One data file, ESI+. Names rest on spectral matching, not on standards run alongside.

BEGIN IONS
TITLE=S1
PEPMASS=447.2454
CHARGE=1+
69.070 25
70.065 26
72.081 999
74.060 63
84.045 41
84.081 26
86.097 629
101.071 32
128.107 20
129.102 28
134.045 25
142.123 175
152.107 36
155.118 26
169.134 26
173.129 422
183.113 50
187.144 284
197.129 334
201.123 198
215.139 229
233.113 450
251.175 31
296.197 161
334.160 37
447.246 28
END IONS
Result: Likely formula C19H34N4O8 ([M+H]+, ion C19H35N4O8+). Likely class: Polypeptides. Retention 89 s.
Assigned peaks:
  72.081 C4H10N+
  74.060 C3H8NO+
  84.045 C4H6NO+
  86.097 C5H12N+
  142.123 C8H16NO+
  173.129 C8H17N2O2+
  183.113 C9H15N2O2+
  187.144 C9H19N2O2+
  197.129 C10H17N2O2+
  201.123 C9H17N2O3+
  215.139 C10H19N2O3+
  233.113 C9H17N2O5+
  296.197 C15H26N3O3+
  447.246 precursor
Chance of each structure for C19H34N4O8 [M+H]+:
  CCC(C)C(N)C(=O)NC(C(=O)NC(C(=O)NC(CC(=O)O)C(=O)O)C(C)C)C(C)O (in silico) 14%
  something else 86%

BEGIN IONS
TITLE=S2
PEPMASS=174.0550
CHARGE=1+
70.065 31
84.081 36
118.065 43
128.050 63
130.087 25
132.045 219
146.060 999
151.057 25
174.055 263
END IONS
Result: The ion is C10H8NO2+. Likely class: Indoles and derivatives. Retention 89 s.
Assigned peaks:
  118.065 C8H8N+
  128.050 C9H6N+
  132.045 C8H6NO+
  146.060 C9H8NO+
  174.055 precursor

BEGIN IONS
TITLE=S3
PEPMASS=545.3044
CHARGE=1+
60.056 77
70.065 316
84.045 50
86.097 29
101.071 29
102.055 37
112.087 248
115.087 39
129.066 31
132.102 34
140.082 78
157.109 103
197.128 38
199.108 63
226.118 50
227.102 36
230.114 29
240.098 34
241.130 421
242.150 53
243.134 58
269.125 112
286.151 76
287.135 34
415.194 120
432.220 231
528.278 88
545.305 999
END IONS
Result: Likely formula C22H40N8O8 ([M+H]+, ion C22H41N8O8+). Likely class: Polypeptides. Retention 91 s.
Assigned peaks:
  70.065 C4H8N+
  84.045 C4H6NO+
  86.097 C5H12N+
  101.071 C4H9N2O+
  102.055 C4H8NO2+
  112.087 C5H10N3+
  115.087 C5H11N2O+
  129.066 C5H9N2O2+
  132.102 C6H14NO2+
  140.082 C6H10N3O+
  157.109 C6H13N4O+
  197.128 C10H17N2O2+
  199.108 C9H15N2O3+
  226.118 C10H16N3O3+
  227.102 C10H15N2O4+
  230.114 C9H16N3O4+
  240.098 C10H14N3O4+
  241.130 C10H17N4O3+
  242.150 C11H20N3O3+
  269.125 C11H17N4O4+
  286.151 C11H20N5O4+
  287.135 C11H19N4O5+
  415.194 C16H27N6O7+
  432.220 C16H30N7O7+
  528.278 C22H38N7O8+
  545.305 precursor

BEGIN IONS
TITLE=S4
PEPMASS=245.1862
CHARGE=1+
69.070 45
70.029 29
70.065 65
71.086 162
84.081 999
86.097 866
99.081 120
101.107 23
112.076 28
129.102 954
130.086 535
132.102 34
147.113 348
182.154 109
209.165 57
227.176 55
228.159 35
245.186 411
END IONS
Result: C12H24N2O3, [M+H]+: CCCCCC(=O)NC(CCCCN)C(=O)O or an isomer (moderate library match). Retention 94 s.
Assigned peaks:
  71.086 C5H11+
  84.081 C5H10N+
  99.081 C6H11O+
  112.076 C6H10NO+
  129.102 C6H13N2O+
  130.086 C6H12NO2+
  147.113 C6H15N2O2+
  182.154 C11H20NO+
  245.186 precursor

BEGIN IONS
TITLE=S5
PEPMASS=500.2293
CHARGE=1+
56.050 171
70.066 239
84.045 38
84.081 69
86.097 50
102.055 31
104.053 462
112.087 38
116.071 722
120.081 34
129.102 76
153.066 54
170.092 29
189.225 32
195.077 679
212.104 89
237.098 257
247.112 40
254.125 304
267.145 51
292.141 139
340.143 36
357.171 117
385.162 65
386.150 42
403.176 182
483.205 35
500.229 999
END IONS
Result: Likely formula C20H33N7O6S ([M+H]+, ion C20H34N7O6S+). Retention 95 s.
Assigned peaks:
  56.050 C3H6N+
  70.066 C4H8N+
  84.045 C4H6NO+
  84.081 C5H10N+
  86.097 C5H12N+
  102.055 C4H8NO2+
  104.053 C4H10NS+
  112.087 C5H10N3+
  116.071 C5H10NO2+
  120.081 C8H10N+
  129.102 C6H13N2O+
  153.066 C7H9N2O2+
  195.077 C9H11N2O3+
  212.104 C9H14N3O3+
  237.098 C10H13N4O3+
  254.125 C10H16N5O3+
  267.145 C12H19N4O3+
  292.141 C13H18N5O3+
  357.171 C14H25N6O3S+
  385.162 C18H21N6O4+
  386.150 C15H24N5O5S+
  403.176 C15H27N6O5S+
  500.229 precursor

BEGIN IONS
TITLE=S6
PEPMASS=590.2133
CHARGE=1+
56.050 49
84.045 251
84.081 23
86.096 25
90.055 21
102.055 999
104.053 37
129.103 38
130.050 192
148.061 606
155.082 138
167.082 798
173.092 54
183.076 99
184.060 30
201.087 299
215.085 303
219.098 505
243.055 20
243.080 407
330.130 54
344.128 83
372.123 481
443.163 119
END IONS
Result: Likely formula C23H35N5O11S ([M+H]+, ion C23H36N5O11S+). Likely class: Polypeptides. Retention 96 s.
Assigned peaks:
  56.050 C3H6N+
  84.045 C4H6NO+
  102.055 C4H8NO2+
  130.050 C5H8NO3+
  148.061 C5H10NO4+
  155.082 C7H11N2O2+
  167.082 C8H11N2O2+
  173.092 C7H13N2O3+
  183.076 C8H11N2O3+
  201.087 C8H13N2O4+
  219.098 C8H15N2O5+
  372.123 C15H22N3O6S+
Chance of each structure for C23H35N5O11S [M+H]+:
  CSCCC(NC(=O)C1CCC(=O)N1)C(=O)NC(CCC(=O)O)C(=O)NC(C)C(=O)NC(CCC(=O)O)C(=O)O (in silico) 23%
  something else 77%

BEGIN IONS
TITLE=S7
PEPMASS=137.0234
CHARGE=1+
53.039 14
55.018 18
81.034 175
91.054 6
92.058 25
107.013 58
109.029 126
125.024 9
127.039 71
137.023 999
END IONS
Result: The ion is C7H5O3+. Retention 97 s.
Assigned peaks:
  53.039 C4H5+
  55.018 C3H3O+
  81.034 C5H5O+
  109.029 C6H5O2+
  137.023 precursor

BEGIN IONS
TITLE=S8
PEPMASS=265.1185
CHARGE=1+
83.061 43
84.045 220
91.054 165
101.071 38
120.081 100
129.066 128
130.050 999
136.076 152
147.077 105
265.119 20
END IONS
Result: Phenylacetylglutamine, C13H16N2O4, [M+H]+, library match (level 2). SMILES N=C(O)CCC(N=C(O)Cc1ccccc1)C(=O)O. Belongs to Carboxylic acids and derivatives. Retention 98 s.
Assigned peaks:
  83.061 C4H7N2+
  84.045 C4H6NO+
  91.054 C7H7+ benzyl/tropylium
  101.071 C4H9N2O+
  129.066 C5H9N2O2+
  130.050 C5H8NO3+ (piece *C(CCC(=N)O)C(=O)O)
  136.076 C8H10NO+ (piece *N=C(O)Cc1ccccc1)
  147.077 C5H11N2O3+
  265.119 precursor

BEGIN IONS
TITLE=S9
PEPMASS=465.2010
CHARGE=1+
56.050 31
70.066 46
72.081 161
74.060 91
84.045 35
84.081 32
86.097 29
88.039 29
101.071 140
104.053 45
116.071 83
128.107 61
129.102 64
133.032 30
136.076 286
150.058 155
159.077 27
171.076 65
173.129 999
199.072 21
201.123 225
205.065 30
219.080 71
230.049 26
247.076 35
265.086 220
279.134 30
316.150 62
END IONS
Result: Likely formula C18H32N4O8S ([M+H]+, ion C18H33N4O8S+). Likely class: Polypeptides. Retention 102 s.
Assigned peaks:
  70.066 C4H8N+
  72.081 C4H10N+
  74.060 C3H8NO+
  101.071 C4H9N2O+
  104.053 C4H10NS+
  116.071 C5H10NO2+
  128.107 C7H14NO+
  129.102 C6H13N2O+
  136.076 C8H10NO+
  150.058 C5H12NO2S+
  171.076 C7H11N2O3+
  173.129 C8H17N2O2+
  201.123 C9H17N2O3+
  265.086 C9H17N2O5S+
  316.150 C13H22N3O6+
Chance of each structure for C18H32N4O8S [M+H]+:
  CSCCC(NC(=O)C(CC(=O)O)NC(=O)C(NC(=O)C(N)C(C)O)C(C)C)C(=O)O (in silico) 21%
  something else 79%

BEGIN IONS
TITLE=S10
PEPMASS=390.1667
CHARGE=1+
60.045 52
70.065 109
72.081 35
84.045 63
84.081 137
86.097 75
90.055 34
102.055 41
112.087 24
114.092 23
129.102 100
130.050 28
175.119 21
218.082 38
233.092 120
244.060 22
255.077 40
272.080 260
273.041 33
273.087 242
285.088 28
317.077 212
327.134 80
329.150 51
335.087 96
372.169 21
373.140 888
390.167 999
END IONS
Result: The ion is C19H24N3O6+. Retention 104 s.
Assigned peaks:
  60.045 C2H6NO+
  70.065 C4H8N+
  84.045 C4H6NO+
  84.081 C5H10N+
  86.097 C5H12N+
  102.055 C4H8NO2+
  129.102 C6H13N2O+
  218.082 C12H12NO3+
  233.092 C12H13N2O3+
  255.077 C14H11N2O3+
  272.080 C14H12N2O4+•
  273.087 C14H13N2O4+
  317.077 C15H13N2O6+
  327.134 C18H19N2O4+
  329.150 C18H21N2O4+
  373.140 C19H21N2O6+
  390.167 precursor

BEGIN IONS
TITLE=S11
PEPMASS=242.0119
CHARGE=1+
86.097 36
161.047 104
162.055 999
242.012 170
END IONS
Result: Likely formula C9H7NO5S ([M+H]+, ion C9H8NO5S+). Retention 104 s.
Assigned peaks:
  161.047 C9H7NO2+•
  162.055 C9H8NO2+
  242.012 precursor
Chance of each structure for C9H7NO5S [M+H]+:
  (8-hydroxyquinolin-5-yl) hydrogen sulfate, O=S(=O)(O)Oc1ccc(O)c2ncccc12 18%
  something else 82%

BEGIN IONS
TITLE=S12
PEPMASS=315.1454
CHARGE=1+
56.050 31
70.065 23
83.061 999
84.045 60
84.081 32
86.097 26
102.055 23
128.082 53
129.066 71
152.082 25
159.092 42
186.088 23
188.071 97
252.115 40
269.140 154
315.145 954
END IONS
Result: Likely formula C16H18N4O3 ([M+H]+, ion C16H19N4O3+). Likely class: Carboxylic acids and derivatives. Retention 105 s.
Assigned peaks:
  83.061 C4H7N2+
  84.045 C4H6NO+
  128.082 C5H10N3O+
  129.066 C5H9N2O2+
  159.092 C10H11N2+
  188.071 C11H10NO2+
  269.140 C15H17N4O+
  315.145 precursor
Chance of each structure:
  NC1=NC(C(=O)NC(Cc2c[nH]c3ccccc23)C(=O)O)CC1 as [M+H]+ (in silico) 7%
  Glutaminyl-tryptophan, NC(=O)CCC(N)C(=O)NC(Cc1c[nH]c2ccccc12)C(=O)O as [M+H-H2O]+ 4%
  something else 89%

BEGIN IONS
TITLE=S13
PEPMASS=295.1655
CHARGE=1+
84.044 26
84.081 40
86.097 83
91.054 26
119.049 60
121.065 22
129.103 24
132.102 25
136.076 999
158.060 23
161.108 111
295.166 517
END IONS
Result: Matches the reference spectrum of H-Tyr-Leu-OH. Formula C15H22N2O4, ion [M+H]+, structure CC(C)CC(NC(=O)C(N)Cc1ccc(O)cc1)C(=O)O. Alternative with the same formula: H-Tyr-Ile-OH (CCC(C)C(NC(=O)C(N)Cc1ccc(O)cc1)C(=O)O). (Organic acids and derivatives > Carboxylic acids and derivatives). Retention 114 s.
Assigned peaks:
  84.044 C4H6NO+
  84.081 C5H10N+
  86.097 C5H12N+
  91.054 C7H7+
  119.049 C8H7O+
  121.065 C8H9O+
  129.103 C6H13N2O+
  132.102 C6H14NO2+
  136.076 C8H10NO+
  295.166 precursor

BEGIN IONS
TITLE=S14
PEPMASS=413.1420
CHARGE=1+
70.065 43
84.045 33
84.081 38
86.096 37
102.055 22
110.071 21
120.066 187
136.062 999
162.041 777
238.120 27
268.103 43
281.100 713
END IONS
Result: N6-Threonylcarbamoyladenosine, C15H20N6O8, [M+H]+, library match (level 2). SMILES CC(O)C(NC(=O)Nc1ncnc2c1ncn2C1OC(CO)C(O)C1O)C(=O)O. Belongs to Nucleosides, nucleotides, and analogues / Purine nucleosides. Retention 116 s.
Assigned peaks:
  102.055 C4H8NO2+
  120.066 C4H10NO3+ (piece *NC(C(=O)O)C(C)O)
  136.062 C5H6N5+ protonated adenine
  162.041 C6H4N5O+
  281.100 C10H13N6O4+ (piece *n1cnc2c(NC(=O)NC(C(=O)O)C(C)O)ncnc21)

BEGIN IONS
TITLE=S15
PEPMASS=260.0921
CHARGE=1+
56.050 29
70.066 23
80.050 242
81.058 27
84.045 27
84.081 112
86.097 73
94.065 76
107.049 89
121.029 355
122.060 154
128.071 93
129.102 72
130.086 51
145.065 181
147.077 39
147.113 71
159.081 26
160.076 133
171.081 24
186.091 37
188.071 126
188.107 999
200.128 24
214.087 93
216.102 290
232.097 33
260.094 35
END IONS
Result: The ion is C14H14NO4+. Retention 118 s.
Assigned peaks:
  80.050 C5H6N+
  94.065 C6H8N+
  107.049 C7H7O+
  121.029 C7H5O2+
  122.060 C7H8NO+
  128.071 C6H10NO2+
  145.065 C10H9O+
  160.076 C10H10NO+
  188.071 C11H10NO2+
  188.107 C12H14NO+
  214.087 C13H12NO2+
  216.102 C13H14NO2+
  260.094 precursor

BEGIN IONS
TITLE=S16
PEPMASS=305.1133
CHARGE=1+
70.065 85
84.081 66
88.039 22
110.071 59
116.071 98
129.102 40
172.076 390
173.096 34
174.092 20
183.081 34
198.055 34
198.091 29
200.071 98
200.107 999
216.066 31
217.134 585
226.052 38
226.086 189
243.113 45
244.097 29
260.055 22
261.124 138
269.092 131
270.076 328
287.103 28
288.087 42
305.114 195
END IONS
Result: The ion is C15H17N2O5+. Retention 118 s.
Assigned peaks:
  70.065 C4H8N+
  84.081 C5H10N+
  116.071 C5H10NO2+
  172.076 C11H10NO+
  200.071 C12H10NO2+
  200.107 C13H14NO+
  217.134 C13H17N2O+
  226.086 C14H12NO2+
  243.113 C14H15N2O2+
  261.124 C14H17N2O3+
  269.092 C15H13N2O3+
  270.076 C15H12NO4+
  288.087 C15H14NO5+
  305.114 precursor

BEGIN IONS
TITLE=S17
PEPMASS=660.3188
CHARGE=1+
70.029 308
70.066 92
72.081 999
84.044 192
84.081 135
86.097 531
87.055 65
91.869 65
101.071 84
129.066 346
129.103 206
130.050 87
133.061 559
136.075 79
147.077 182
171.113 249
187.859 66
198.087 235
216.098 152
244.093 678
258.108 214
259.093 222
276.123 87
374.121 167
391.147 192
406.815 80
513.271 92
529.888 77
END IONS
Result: Likely formula C27H45N7O12 ([M+H]+, ion C27H46N7O12+). Retention 120 s.
Assigned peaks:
  70.029 C3H4NO+
  70.066 C4H8N+
  72.081 C4H10N+
  84.044 C4H6NO+
  84.081 C5H10N+
  86.097 C5H12N+
  87.055 C3H7N2O+
  101.071 C4H9N2O+
  129.066 C5H9N2O2+
  129.103 C6H13N2O+
  130.050 C5H8NO3+
  133.061 C4H9N2O3+
  136.075 C8H10NO+
  147.077 C5H11N2O3+
  171.113 C8H15N2O2+
  198.087 C8H12N3O3+
  216.098 C8H14N3O4+
  244.093 C9H14N3O5+
  258.108 C10H16N3O5+
  276.123 C15H18NO4+
  374.121 C16H22O10+•
  391.147 C14H23N4O9+

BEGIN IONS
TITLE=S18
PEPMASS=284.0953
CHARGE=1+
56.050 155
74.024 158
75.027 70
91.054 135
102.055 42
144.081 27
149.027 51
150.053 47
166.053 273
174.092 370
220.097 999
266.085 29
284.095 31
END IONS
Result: Likely formula C13H17NO4S ([M+H]+, ion C13H18NO4S+). Likely class: Carboxylic acids and derivatives. Retention 121 s.
Assigned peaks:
  56.050 C3H6N+
  74.024 C2H4NO2+
  91.054 C7H7+
  102.055 C4H8NO2+
  149.027 C5H9O3S+
  166.053 C5H12NO3S+
  174.092 C11H12NO+
  220.097 C12H14NO3+
  284.095 precursor
Chance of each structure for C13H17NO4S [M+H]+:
  4-methylsulfinyl-2-[(2-phenylacetyl)amino]butanoic acid, CS(=O)CCC(NC(=O)Cc1ccccc1)C(=O)O (in silico) 22%
  something else 78%

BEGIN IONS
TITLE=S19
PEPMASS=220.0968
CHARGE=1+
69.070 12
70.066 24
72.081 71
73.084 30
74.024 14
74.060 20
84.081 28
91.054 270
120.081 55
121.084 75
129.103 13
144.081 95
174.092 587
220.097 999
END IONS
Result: The ion is C12H14NO3+. Co-elutes with S18, which gives this ion as a fragment: possibly formed in the source. Retention 122 s.
Assigned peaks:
  70.066 C4H8N+
  72.081 C4H10N+
  84.081 C5H10N+
  91.054 C7H7+
  120.081 C8H10N+
  144.081 C10H10N+
  174.092 C11H12NO+
  220.097 precursor

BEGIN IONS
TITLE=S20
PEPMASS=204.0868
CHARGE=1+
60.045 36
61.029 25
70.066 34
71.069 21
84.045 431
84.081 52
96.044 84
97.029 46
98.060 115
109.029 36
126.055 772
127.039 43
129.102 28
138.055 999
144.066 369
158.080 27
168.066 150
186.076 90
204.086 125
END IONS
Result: Level 2: N-acetylglucosamine | C8H15NO6 | [M+H-H2O]+ | CC(=O)NC1C(O)OC(CO)C(O)C1O Ambiguous: N-Acetyl-D-Mannosamine (CC(O)=NC(C=O)C(O)C(O)C(O)CO) fits too. Class: Organooxygen compounds. Retention 124 s.
Assigned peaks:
  60.045 C2H6NO+
  61.029 C2H5O2+
  84.045 C4H6NO+
  96.044 C5H6NO+
  97.029 C5H5O2+
  98.060 C5H8NO+
  109.029 C6H5O2+
  126.055 C6H8NO2+
  127.039 C6H7O3+
  138.055 C7H8NO2+
  144.066 C6H10NO3+
  168.066 C8H10NO3+
  186.076 C8H12NO4+
  204.086 precursor

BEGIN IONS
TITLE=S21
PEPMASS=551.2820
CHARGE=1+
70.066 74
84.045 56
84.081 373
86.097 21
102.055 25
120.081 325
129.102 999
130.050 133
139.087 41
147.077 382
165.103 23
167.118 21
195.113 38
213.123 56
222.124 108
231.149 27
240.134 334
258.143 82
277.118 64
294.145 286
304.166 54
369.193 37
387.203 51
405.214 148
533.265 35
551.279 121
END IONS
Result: Likely formula C25H38N6O8 ([M+H]+, ion C25H39N6O8+). Likely class: Polypeptides. Retention 125 s.
Assigned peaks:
  70.066 C4H8N+
  84.045 C4H6NO+
  84.081 C5H10N+
  120.081 C8H10N+
  129.102 C6H13N2O+
  130.050 C5H8NO3+
  139.087 C7H11N2O+
  147.077 C5H11N2O3+
  213.123 C10H17N2O3+
  222.124 C11H16N3O2+
  240.134 C11H18N3O3+
  277.118 C14H17N2O4+
  294.145 C14H20N3O4+
  304.166 C16H22N3O3+
  387.203 C20H27N4O4+
  405.214 C20H29N4O5+
  551.279 precursor
Chance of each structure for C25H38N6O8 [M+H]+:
  NCCCCC(NC(=O)C(N)CCC(=O)O)C(=O)NC(Cc1ccccc1)C(=O)NC(CCC(N)=O)C(=O)O (in silico) 21%
  something else 79%

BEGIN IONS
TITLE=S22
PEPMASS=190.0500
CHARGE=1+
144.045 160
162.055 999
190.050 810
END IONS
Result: Likely formula C10H7NO3 ([M+H]+, ion C10H8NO3+). Retention 126 s.
Assigned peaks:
  144.045 C9H6NO+
  162.055 C9H8NO2+
  190.050 precursor
Chance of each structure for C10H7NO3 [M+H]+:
  Kynurenic acid, O=C(O)c1cc(=O)c2ccccc2[nH]1 27%
  8-hydroxy-2-quinolinecarboxylic acid, O=C(O)c1ccc2cccc(O)c2n1 5%
  (7-hydroxyquinolin-2-yl) formate, O=COc1ccc2ccc(O)cc2n1 4%
  something else 64%

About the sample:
Study organism: Bacteria
Instrument: Q Exactive
Study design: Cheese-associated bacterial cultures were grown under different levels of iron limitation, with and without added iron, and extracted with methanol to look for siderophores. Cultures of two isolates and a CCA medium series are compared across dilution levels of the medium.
This injection: strain: JB182
Title: Cheese culture extracts 20190516
